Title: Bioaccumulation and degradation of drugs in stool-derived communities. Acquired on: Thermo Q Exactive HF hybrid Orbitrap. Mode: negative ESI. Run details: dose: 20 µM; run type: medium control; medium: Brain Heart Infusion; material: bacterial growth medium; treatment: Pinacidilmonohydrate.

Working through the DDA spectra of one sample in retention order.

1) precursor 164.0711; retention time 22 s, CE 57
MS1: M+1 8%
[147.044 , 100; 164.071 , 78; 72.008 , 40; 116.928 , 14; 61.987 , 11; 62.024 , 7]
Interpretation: Composition C9H10NO2-; not identified further. (p = 0.98).
Peaks:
62.024 CH4NO2-
72.008 C2H2NO2- loss of C7H8
147.044 C9H7O2- loss of NH3
164.071 C9H10NO2- precursor

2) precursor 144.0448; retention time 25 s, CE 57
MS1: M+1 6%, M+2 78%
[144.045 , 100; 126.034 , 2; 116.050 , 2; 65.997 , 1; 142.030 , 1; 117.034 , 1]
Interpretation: C9H6NO-; most likely C9H7NO as [M-H]-. No structure assigned. (p = 1.00).
Peaks:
65.997 C3NO- loss of C6H6
116.050 C8H6N- loss of CO
117.034 C8H5O- loss of HCN
144.045 C9H6NO- precursor

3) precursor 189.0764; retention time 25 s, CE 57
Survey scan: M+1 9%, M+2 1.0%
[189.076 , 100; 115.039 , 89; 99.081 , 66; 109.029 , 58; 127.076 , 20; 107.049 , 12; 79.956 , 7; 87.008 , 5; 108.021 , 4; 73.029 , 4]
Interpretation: Composition C8H13O5-; not identified further. (p = 1.00).
Peaks:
73.029 C3H5O2-
87.008 C3H3O3-
99.081 C6H11O- loss of C2H2O4
107.049 C7H7O- loss of CH6O4
109.029 C6H5O2- loss of C2H8O3
115.039 C5H7O3- loss of C3H6O2
127.076 C7H11O2- loss of CH2O3
189.076 C8H13O5- precursor

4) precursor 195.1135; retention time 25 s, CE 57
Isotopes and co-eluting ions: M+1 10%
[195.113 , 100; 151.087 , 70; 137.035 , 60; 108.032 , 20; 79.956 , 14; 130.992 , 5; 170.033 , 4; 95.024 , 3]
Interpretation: C10H15N2O2-; most likely C10H16N2O2 as [M-H]-. No structure assigned. (p = 0.98).
Possible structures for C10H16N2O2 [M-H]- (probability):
CC(C)Cc1ncc(C(C)O)[nH]c1=O (in silico): 0.13
CCC(C)c1ncc(C(C)O)[nH]c1=O (in silico): 0.05
CC(C)Cc1cnc(C(C)O)c(=O)[nH]1 (in silico): 0.04
something else: 0.78
Peaks:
95.024 C4H3N2O-
137.035 C6H5N2O2- loss of C4H10
151.087 C8H11N2O- loss of C2H4O
195.113 C10H15N2O2- precursor

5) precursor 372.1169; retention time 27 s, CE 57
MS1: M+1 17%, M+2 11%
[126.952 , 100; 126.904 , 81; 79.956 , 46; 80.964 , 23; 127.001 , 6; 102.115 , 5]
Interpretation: No confident match or formula.

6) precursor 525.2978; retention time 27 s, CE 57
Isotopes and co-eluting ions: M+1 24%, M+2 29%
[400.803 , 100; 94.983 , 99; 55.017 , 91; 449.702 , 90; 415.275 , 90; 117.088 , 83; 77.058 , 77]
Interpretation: No annotation.

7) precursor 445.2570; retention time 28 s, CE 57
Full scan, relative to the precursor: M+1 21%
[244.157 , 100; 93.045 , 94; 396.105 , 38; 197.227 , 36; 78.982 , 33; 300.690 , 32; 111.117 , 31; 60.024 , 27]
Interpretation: No confident match or formula.

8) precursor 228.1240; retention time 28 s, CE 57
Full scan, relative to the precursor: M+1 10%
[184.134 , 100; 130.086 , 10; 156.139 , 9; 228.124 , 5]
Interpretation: C11H18NO4-; most likely C11H19NO4 as [M-H]-. No structure assigned. (p = 0.99).
Peaks:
130.086 C6H12NO2- loss of C5H6O2
156.139 C9H18NO- loss of C2O3
184.134 C10H18NO2- loss of CO2
228.124 C11H18NO4- precursor
